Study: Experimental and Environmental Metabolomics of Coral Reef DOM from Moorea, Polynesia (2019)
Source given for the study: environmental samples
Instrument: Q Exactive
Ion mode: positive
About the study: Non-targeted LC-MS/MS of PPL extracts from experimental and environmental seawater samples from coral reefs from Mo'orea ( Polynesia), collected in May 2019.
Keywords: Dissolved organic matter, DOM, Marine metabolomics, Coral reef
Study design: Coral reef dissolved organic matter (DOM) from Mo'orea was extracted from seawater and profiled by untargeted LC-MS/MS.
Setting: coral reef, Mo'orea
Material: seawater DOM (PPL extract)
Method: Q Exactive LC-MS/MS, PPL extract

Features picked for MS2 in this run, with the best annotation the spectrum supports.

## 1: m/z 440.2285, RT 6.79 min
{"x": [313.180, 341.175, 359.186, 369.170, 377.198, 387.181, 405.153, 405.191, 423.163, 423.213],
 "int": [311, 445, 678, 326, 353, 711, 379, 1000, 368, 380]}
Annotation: C22H34NO8+; most likely C22H30O8 as [M+NH4]+. No structure assigned. (p = 0.97).
Peak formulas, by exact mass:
- 313.180: C20H25O3+ (loss of C2H9NO5)
- 341.175: C21H25O4+ (loss of CH9NO4)
- 359.186: C21H27O5+ (loss of CH7NO3)
- 369.170: C22H25O5+ (loss of H9NO3)
- 387.181: C22H27O6+ (loss of 2 H2O + NH3)
- 405.191: C22H29O7+ (loss of H2O + NH3)

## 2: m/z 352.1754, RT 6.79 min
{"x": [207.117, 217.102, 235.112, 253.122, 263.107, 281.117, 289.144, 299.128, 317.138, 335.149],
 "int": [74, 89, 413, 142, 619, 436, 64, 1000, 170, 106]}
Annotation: C18H26NO6+; most likely C18H22O6 as [M+NH4]+. No structure assigned. (p = 0.91).
Peak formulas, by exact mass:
- 207.117: C16H15+ (loss of C2H11NO6)
- 217.102: C17H13+ (loss of CH13NO6)
- 235.112: C17H15O+ (loss of CH11NO5)
- 253.122: C17H17O2+ (loss of CH9NO4)
- 263.107: C18H15O2+ (loss of H11NO4)
- 281.117: C18H17O3+ (loss of H9NO3)
- 289.144: C17H21O4+ (loss of CH5NO2)
- 299.128: C18H19O4+ (loss of 2 H2O + NH3)
- 317.138: C18H21O5+ (loss of H2O + NH3)
- 335.149: C18H23O6+ (loss of NH3)

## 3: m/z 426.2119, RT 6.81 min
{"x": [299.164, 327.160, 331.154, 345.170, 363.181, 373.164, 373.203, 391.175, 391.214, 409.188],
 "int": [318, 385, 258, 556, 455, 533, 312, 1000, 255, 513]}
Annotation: C21H32NO8+; most likely C21H28O8 as [M+NH4]+. No structure assigned. (p = 0.98).
Peak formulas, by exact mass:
- 299.164: C19H23O3+ (loss of C2H9NO5)
- 327.160: C20H23O4+ (loss of CH9NO4)
- 331.154: C19H23O5+ (loss of C2H9NO3)
- 345.170: C20H25O5+ (loss of CH7NO3)
- 363.181: C20H27O6+ (loss of CH5NO2)
- 373.164: C21H25O6+ (loss of 2 H2O + NH3)
- 391.175: C21H27O7+ (loss of H2O + NH3)

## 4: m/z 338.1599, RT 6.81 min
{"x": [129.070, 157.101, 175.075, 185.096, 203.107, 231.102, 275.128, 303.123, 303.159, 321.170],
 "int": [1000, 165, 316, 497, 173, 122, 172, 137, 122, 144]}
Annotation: C17H24NO6+; most likely C17H20O6 as [M+NH4]+. No structure assigned. (p = 0.96).
Peak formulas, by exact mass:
- 129.070: C10H9+
- 157.101: C12H13+ (loss of C5H11NO6)
- 175.075: C11H11O2+ (loss of C6H13NO4)
- 185.096: C13H13O+ (loss of C4H11NO5)
- 203.107: C13H15O2+ (loss of C4H9NO4)
- 231.102: C14H15O3+ (loss of C3H9NO3)
- 275.128: C16H19O4+ (loss of CH5NO2)
- 303.123: C17H19O5+ (loss of H2O + NH3)

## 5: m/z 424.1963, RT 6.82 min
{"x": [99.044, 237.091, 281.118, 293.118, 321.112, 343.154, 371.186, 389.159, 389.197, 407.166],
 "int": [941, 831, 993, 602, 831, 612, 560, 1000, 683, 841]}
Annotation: C21H30NO8+; most likely C21H26O8 as [M+NH4]+. No structure assigned. (p = 0.95).
Peak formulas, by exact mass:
- 99.044: C5H7O2+
- 281.118: C18H17O3+ (loss of C3H13NO5)
- 293.118: C19H17O3+ (loss of C2H13NO5)
- 321.112: C20H17O4+ (loss of CH13NO4)
- 343.154: C20H23O5+ (loss of CH7NO3)
- 389.159: C21H25O7+ (loss of H2O + NH3)
